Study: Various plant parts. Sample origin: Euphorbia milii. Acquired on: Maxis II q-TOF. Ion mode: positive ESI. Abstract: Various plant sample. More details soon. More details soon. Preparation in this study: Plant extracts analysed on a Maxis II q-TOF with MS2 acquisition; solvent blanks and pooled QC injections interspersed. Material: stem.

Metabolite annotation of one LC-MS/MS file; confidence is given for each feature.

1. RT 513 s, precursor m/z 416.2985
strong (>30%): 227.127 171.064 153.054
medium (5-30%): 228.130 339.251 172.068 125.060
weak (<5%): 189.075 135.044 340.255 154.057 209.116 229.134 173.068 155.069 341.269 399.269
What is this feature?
The ion is C22H42NO6+. Likely class: Carboxylic acids and derivatives.
Fragment ions: 125.060 C7H9O2+ | 153.054 C8H9O3+ | 171.064 C8H11O4+ | 189.075 C8H13O5+ | 227.127 C12H19O4+ | 339.251 C20H35O4+

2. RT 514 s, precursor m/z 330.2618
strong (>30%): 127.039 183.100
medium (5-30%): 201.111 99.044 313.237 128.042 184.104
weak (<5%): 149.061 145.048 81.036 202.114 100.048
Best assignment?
Ion C18H36NO4+, likely [M+NH4]+ of C18H32O4; structure open.
Fragment ions: 99.044 C5H7O2+ | 127.039 C6H7O3+ | 201.111 C10H17O4+ | 313.237 C18H33O4+

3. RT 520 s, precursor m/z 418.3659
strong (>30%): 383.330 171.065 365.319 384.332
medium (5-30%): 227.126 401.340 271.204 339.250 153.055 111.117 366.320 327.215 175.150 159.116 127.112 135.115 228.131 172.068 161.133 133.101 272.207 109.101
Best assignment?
Ion C27H48NO2+, likely [M+NH4]+ of C27H44O2; structure open. Likely class: Steroids and steroid derivatives.
Fragment ions: 109.101 C8H13+ | 111.117 C8H15+ | 127.112 C8H15O+ | 133.101 C10H13+ | 135.115 C10H15+ | 159.116 C12H15+ | 161.133 C12H17+ | 175.150 C13H19+ | 365.319 C27H41+ | 383.330 C27H43O+ | 401.340 C27H45O2+
Candidates for C27H44O2 [M+NH4]+, with the chance of each: CC(CCC1OC1(C)C)C1CCC2C3CCC4CC(=O)CCC4(C)C3CCC12C 7% | 24-oxocholesterol (LMST01010133), CC(C)C(=O)CCC(C)C1CCC2C3CC=C4CC(O)CCC4(C)C3CCC12C 7% | CC(C)CCC1OC2CC3C4CCC5CC(=O)CCC5(C)C4CCC3(C)C2C1C 3% | other 83%

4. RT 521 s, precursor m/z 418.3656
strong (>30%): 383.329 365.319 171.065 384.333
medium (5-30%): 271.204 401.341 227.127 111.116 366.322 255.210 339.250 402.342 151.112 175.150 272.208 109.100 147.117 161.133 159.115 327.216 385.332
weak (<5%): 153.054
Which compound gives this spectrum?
Ion C27H48NO2+, likely [M+NH4]+ of C27H44O2; structure open. Likely class: Steroids and steroid derivatives.
Fragment ions: 109.100 C8H13+ | 111.116 C8H15+ | 147.117 C11H15+ | 151.112 C10H15O+ | 159.115 C12H15+ | 161.133 C12H17+ | 175.150 C13H19+ | 365.319 C27H41+ | 383.329 C27H43O+ | 401.341 C27H45O2+

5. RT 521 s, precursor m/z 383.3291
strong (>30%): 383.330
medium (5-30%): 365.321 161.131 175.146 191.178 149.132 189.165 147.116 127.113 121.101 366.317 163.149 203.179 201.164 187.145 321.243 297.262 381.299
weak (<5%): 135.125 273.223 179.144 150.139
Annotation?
The ion is C27H43O+.
Fragment ions: 121.101 C9H13+ | 127.113 C8H15O+ | 147.116 C11H15+ | 149.132 C11H17+ | 161.131 C12H17+ | 163.149 C12H19+ | 179.144 C12H19O+ | 189.165 C14H21+ | 191.178 C14H23+ | 201.164 C15H21+ | 203.179 C15H23+ | 273.223 C19H29O+ | 365.321 C27H41+ | 383.330 C27H43O+ precursor
Candidates, with the chance of each: cholest-5-en-23-yn-3beta-ol, CC(C)C#CCC(C)C1CCC2C3CC=C4CC(O)CCC4(C)C3CCC12C as [M+H]+ 8% | 24-oxocholesterol (LMST01010133), CC(C)C(=O)CCC(C)C1CCC2C3CC=C4CC(O)CCC4(C)C3CCC12C as [M+H-H2O]+ 4% | other 88%

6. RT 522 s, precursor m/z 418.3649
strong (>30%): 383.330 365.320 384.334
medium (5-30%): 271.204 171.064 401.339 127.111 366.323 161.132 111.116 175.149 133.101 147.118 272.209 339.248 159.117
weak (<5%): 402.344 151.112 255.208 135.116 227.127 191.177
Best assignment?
Ion C27H48NO2+, likely [M+NH4]+ of C27H44O2; structure open.
Fragment ions: 111.116 C8H15+ | 127.111 C8H15O+ | 133.101 C10H13+ | 135.116 C10H15+ | 147.118 C11H15+ | 151.112 C10H15O+ | 159.117 C12H15+ | 161.132 C12H17+ | 175.149 C13H19+ | 191.177 C14H23+ | 365.320 C27H41+ | 383.330 C27H43O+ | 401.339 C27H45O2+

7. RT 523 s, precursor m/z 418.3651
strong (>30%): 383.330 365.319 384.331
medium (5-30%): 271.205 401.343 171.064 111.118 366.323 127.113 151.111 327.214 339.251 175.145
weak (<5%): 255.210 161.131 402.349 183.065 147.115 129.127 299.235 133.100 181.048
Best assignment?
Ion C27H48NO2+, likely [M+NH4]+ of C27H44O2; structure open. Likely class: Steroids and steroid derivatives.
Fragment ions: 111.118 C8H15+ | 127.113 C8H15O+ | 129.127 C8H17O+ | 151.111 C10H15O+ | 161.131 C12H17+ | 365.319 C27H41+ | 383.330 C27H43O+ | 401.343 C27H45O2+

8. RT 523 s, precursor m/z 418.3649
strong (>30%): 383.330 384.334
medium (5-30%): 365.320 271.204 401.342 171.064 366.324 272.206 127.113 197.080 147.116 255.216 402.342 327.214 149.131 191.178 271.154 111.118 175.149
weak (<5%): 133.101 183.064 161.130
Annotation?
Ion C27H48NO2+, likely [M+NH4]+ of C27H44O2; structure open. Likely class: Steroids and steroid derivatives.
Fragment ions: 111.118 C8H15+ | 127.113 C8H15O+ | 133.101 C10H13+ | 147.116 C11H15+ | 149.131 C11H17+ | 161.130 C12H17+ | 175.149 C13H19+ | 191.178 C14H23+ | 365.320 C27H41+ | 383.330 C27H43O+ | 401.342 C27H45O2+

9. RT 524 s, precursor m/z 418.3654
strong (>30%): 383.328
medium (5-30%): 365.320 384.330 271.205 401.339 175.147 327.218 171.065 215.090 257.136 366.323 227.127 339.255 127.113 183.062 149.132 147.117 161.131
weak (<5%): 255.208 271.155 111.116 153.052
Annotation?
Ion C27H48NO2+, likely [M+NH4]+ of C27H44O2; structure open. Likely class: Steroids and steroid derivatives.
Fragment ions: 111.116 C8H15+ | 127.113 C8H15O+ | 147.117 C11H15+ | 149.132 C11H17+ | 161.131 C12H17+ | 175.147 C13H19+ | 365.320 C27H41+ | 383.328 C27H43O+ | 401.339 C27H45O2+

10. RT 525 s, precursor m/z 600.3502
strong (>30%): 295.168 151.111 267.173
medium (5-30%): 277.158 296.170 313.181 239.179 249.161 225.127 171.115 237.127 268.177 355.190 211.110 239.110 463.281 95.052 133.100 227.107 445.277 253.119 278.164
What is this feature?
Ion C34H50NO8+, likely [M+NH4]+ of C34H46O8; structure open. Likely class: Prenol lipids.
Fragment ions: 133.100 C10H13+ | 151.111 C10H15O+ | 171.115 C13H15+ | 211.110 C15H15O+ | 225.127 C16H17O+ | 227.107 C15H15O2+ | 237.127 C17H17O+ | 239.110 C9H19O7+ | 239.179 C18H23+ | 249.161 C19H21+ | 253.119 C17H17O2+ | 267.173 C19H23O+ | 277.158 C20H21O+ | 295.168 C20H23O2+ | 313.181 C20H25O3+ | 355.190 C22H27O4+ | 445.277 C23H41O8+ | 463.281 C30H39O4+

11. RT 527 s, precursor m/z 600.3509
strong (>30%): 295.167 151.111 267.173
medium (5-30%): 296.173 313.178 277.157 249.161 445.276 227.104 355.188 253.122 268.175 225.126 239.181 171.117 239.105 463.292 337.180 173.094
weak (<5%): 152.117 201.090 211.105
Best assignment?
Ion C34H50NO8+, likely [M+NH4]+ of C34H46O8; structure open. Likely class: Prenol lipids.
Fragment ions: 151.111 C10H15O+ | 171.117 C13H15+ | 173.094 C12H13O+ | 201.090 C13H13O2+ | 225.126 C16H17O+ | 227.104 C15H15O2+ | 239.105 C16H15O2+ | 239.181 C18H23+ | 249.161 C19H21+ | 253.122 C17H17O2+ | 267.173 C19H23O+ | 277.157 C20H21O+ | 295.167 C20H23O2+ | 313.178 C20H25O3+ | 337.180 C22H25O3+ | 355.188 C22H27O4+ | 445.276 C23H41O8+

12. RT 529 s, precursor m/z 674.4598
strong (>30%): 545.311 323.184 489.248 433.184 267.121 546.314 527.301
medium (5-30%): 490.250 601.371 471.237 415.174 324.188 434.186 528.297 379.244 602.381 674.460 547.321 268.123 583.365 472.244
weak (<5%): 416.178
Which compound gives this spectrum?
Ion C39H64NO8+, likely [M+NH4]+ of C39H60O8; structure open. Likely class: Benzene and substituted derivatives.
Fragment ions: 267.121 C14H19O5+ | 323.184 C18H27O5+ | 379.244 C22H35O5+ | 433.184 C23H29O8+ | 489.248 C27H37O8+ | 545.311 C31H45O8+ | 547.321 C31H47O8+ | 601.371 C35H53O8+ | 674.460 C39H64NO8+ precursor
Candidates for C39H60O8 [M+NH4]+, with the chance of each: CC(C)(C)c1cc(CCC(=O)OCC(CO)(CO)COC(=O)CCc2cc(C(C)(C)C)c(O)c(C(C)(C)C)c2)cc(C(C)(C)C)c1O 54% | other 46%

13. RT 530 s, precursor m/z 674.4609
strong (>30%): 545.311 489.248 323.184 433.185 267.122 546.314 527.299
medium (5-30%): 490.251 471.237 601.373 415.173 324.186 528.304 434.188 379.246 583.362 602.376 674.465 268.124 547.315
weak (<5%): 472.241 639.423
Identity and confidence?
Ion C39H64NO8+, likely [M+NH4]+ of C39H60O8; structure open.
Fragment ions: 267.122 C14H19O5+ | 323.184 C18H27O5+ | 379.246 C22H35O5+ | 433.185 C23H29O8+ | 489.248 C27H37O8+ | 545.311 C31H45O8+ | 601.373 C35H53O8+ | 639.423 C39H59O7+ | 674.465 C39H64NO8+ precursor
Candidates for C39H60O8 [M+NH4]+, with the chance of each: CC(C)(C)c1cc(CCC(=O)OCC(CO)(CO)COC(=O)CCc2cc(C(C)(C)C)c(O)c(C(C)(C)C)c2)cc(C(C)(C)C)c1O 54% | other 46%

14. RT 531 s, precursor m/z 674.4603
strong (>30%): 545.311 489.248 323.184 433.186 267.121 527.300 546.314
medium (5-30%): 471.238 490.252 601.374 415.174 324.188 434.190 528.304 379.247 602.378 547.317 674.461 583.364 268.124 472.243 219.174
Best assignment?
Ion C39H64NO8+, likely [M+NH4]+ of C39H60O8; structure open. Likely class: Benzene and substituted derivatives.
Fragment ions: 219.174 C15H23O+ | 267.121 C14H19O5+ | 323.184 C18H27O5+ | 379.247 C22H35O5+ | 433.186 C23H29O8+ | 489.248 C27H37O8+ | 545.311 C31H45O8+ | 601.374 C35H53O8+ | 674.461 C39H64NO8+ precursor
Candidates for C39H60O8 [M+NH4]+, with the chance of each: CC(C)(C)c1cc(CCC(=O)OCC(CO)(CO)COC(=O)CCc2cc(C(C)(C)C)c(O)c(C(C)(C)C)c2)cc(C(C)(C)C)c1O 54% | other 46%

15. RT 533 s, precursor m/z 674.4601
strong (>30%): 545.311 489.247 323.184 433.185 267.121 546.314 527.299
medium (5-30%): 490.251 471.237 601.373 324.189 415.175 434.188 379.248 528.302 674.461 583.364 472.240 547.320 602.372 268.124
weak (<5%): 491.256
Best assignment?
Ion C39H64NO8+, likely [M+NH4]+ of C39H60O8; structure open. Likely class: Benzene and substituted derivatives.
Fragment ions: 267.121 C14H19O5+ | 323.184 C18H27O5+ | 379.248 C22H35O5+ | 433.185 C23H29O8+ | 489.247 C27H37O8+ | 545.311 C31H45O8+ | 601.373 C35H53O8+ | 602.372 C34H52NO8+ | 674.461 C39H64NO8+ precursor
Candidates for C39H60O8 [M+NH4]+, with the chance of each: CC(C)(C)c1cc(CCC(=O)OCC(CO)(CO)COC(=O)CCc2cc(C(C)(C)C)c(O)c(C(C)(C)C)c2)cc(C(C)(C)C)c1O 54% | other 46%

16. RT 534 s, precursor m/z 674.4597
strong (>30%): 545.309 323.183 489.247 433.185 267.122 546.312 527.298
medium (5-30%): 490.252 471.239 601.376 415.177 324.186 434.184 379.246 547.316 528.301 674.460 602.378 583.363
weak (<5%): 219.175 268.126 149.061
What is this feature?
Ion C39H64NO8+, likely [M+NH4]+ of C39H60O8; structure open.
Fragment ions: 219.175 C15H23O+ | 267.122 C14H19O5+ | 323.183 C18H27O5+ | 379.246 C22H35O5+ | 433.185 C23H29O8+ | 434.184 C22H28NO8+ | 489.247 C27H37O8+ | 545.309 C31H45O8+ | 601.376 C35H53O8+ | 674.460 C39H64NO8+ precursor
Candidates for C39H60O8 [M+NH4]+, with the chance of each: CC(C)(C)c1cc(CCC(=O)OCC(CO)(CO)COC(=O)CCc2cc(C(C)(C)C)c(O)c(C(C)(C)C)c2)cc(C(C)(C)C)c1O 54% | other 46%

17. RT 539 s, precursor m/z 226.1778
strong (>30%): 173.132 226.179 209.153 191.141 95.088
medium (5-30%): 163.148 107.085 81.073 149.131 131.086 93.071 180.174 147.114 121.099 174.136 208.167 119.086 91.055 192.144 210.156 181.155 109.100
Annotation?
The ion is C13H24NO2+.
Fragment ions: 91.055 C7H7+ | 93.071 C7H9+ | 107.085 C8H11+ | 109.100 C8H13+ | 119.086 C9H11+ | 121.099 C9H13+ | 131.086 C10H11+ | 149.131 C11H17+ | 163.148 C12H19+ | 173.132 C13H17+ | 180.174 C12H22N+ | 191.141 C13H19O+ | 208.167 C13H22NO+ | 209.153 C13H21O2+ | 226.179 C13H24NO2+ precursor

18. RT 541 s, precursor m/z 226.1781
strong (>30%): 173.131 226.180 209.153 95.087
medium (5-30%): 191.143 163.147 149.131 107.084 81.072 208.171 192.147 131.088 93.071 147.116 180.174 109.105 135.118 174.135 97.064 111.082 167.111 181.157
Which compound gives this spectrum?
The ion is C13H24NO2+.
Fragment ions: 93.071 C7H9+ | 95.087 C7H11+ | 97.064 C6H9O+ | 107.084 C8H11+ | 111.082 C7H11O+ | 135.118 C10H15+ | 147.116 C11H15+ | 149.131 C11H17+ | 163.147 C12H19+ | 173.131 C13H17+ | 180.174 C12H22N+ | 181.157 C12H21O+ | 191.143 C13H19O+ | 208.171 C13H22NO+ | 209.153 C13H21O2+ | 226.180 C13H24NO2+ precursor

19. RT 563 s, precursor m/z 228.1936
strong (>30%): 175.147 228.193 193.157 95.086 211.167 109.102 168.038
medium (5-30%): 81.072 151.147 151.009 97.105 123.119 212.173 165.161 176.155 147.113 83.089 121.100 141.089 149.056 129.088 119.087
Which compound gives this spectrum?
The ion is C13H26NO2+.
Fragment ions: 95.086 C7H11+ | 109.102 C8H13+ | 119.087 C9H11+ | 121.100 C9H13+ | 141.089 C8H13O2+ | 151.147 C11H19+ | 175.147 C13H19+ | 193.157 C13H21O+ | 211.167 C13H23O2+ | 228.193 C13H26NO2+ precursor

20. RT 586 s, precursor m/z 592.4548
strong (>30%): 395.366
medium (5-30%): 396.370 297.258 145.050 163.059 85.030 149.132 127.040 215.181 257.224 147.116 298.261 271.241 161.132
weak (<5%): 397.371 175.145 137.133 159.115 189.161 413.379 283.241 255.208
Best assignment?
Formula C35H58O6, ion [M+NH4]+. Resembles Stigmasterol glucoside (C1(OC2CCC3(C)C(=CCC4C3CCC3(C)C(C(C)C=CC(CC)C(C)C)CCC43)C2)OC(CO)C(O)C(O)C1O) but not peak for peak; possibly an isomer. (Lipids and lipid-like molecules / Steroids and steroid derivatives).
Fragment ions: 137.133 C10H17+ | 147.116 C11H15+ | 149.132 C11H17+ | 159.115 C12H15+ | 161.132 C12H17+ | 215.181 C16H23+ | 255.208 C19H27+ | 257.224 C19H29+ | 283.241 C21H31+ | 297.258 C22H33+ | 395.366 C29H47+

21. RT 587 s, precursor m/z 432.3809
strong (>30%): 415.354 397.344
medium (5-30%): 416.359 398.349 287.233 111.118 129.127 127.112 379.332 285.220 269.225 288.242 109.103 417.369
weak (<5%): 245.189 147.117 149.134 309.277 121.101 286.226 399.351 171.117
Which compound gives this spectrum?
Ion C28H50NO2+, likely [M+NH4]+ of C28H46O2; structure open. Likely class: Steroids and steroid derivatives.
Fragment ions: 111.118 C8H15+ | 121.101 C9H13+ | 127.112 C8H15O+ | 129.127 C8H17O+ | 147.117 C11H15+ | 149.134 C11H17+ | 245.189 C17H25O+ | 287.233 C20H31O+ | 309.277 C20H37O2+ | 379.332 C28H43+ | 397.344 C28H45O+ | 415.354 C28H47O2+

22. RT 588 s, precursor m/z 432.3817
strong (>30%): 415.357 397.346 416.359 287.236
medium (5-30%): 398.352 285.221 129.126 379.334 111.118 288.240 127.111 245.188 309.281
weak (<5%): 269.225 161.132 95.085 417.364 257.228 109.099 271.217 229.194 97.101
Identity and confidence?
Ion C28H50NO2+, likely [M+NH4]+ of C28H46O2; structure open. Likely class: Steroids and steroid derivatives.
Fragment ions: 95.085 C7H11+ | 111.118 C8H15+ | 127.111 C8H15O+ | 129.126 C8H17O+ | 161.132 C12H17+ | 245.188 C17H25O+ | 287.236 C20H31O+ | 309.281 C20H37O2+ | 379.334 C28H43+ | 397.346 C28H45O+ | 415.357 C28H47O2+

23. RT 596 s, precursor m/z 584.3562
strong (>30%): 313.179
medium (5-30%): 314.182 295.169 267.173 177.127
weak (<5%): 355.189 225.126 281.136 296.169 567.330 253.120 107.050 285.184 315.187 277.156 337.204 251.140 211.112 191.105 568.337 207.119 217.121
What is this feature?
The ion is C32H51NNaO7+. This ion alone may not settle the call.
Fragment ions: 177.127 C12H17O+

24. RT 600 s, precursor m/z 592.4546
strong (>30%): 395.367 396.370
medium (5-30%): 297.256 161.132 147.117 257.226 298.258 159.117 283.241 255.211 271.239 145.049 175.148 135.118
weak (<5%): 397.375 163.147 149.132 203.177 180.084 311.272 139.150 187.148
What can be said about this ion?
C35H58O6, [M+NH4]+: Stigmasterol glucoside or an isomer (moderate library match). CCC(C=CC(C)C1CCC2C3CC=C4CC(OC5OC(CO)C(O)C(O)C5O)CCC4(C)C3CCC12C)C(C)C. (Lipids and lipid-like molecules / Steroids and steroid derivatives).
Fragment ions: 135.118 C10H15+ | 147.117 C11H15+ | 149.132 C11H17+ | 159.117 C12H15+ | 161.132 C12H17+ | 163.147 C12H19+ | 175.148 C13H19+ | 180.084 C6H14NO5+ | 187.148 C14H19+ | 203.177 C15H23+ | 255.211 C19H27+ | 257.226 C19H29+ | 283.241 C21H31+ | 297.256 C22H33+ | 311.272 C23H35+ | 395.367 C29H47+

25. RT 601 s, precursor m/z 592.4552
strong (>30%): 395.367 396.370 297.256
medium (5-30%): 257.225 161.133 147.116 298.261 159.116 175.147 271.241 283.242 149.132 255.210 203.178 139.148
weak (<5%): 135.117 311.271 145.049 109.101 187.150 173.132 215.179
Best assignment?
Level 3: C35H58O6 | [M+NH4]+ | Stigmasterol glucoside or isomer | CCC(C=CC(C)C1CCC2C3CC=C4CC(OC5OC(CO)C(O)C(O)C5O)CCC4(C)C3CCC12C)C(C)C.
Fragment ions: 109.101 C8H13+ | 135.117 C10H15+ | 147.116 C11H15+ | 149.132 C11H17+ | 159.116 C12H15+ | 161.133 C12H17+ | 173.132 C13H17+ | 175.147 C13H19+ | 187.150 C14H19+ | 203.178 C15H23+ | 215.179 C16H23+ | 255.210 C19H27+ | 257.225 C19H29+ | 283.242 C21H31+ | 297.256 C22H33+ | 311.271 C23H35+ | 395.367 C29H47+
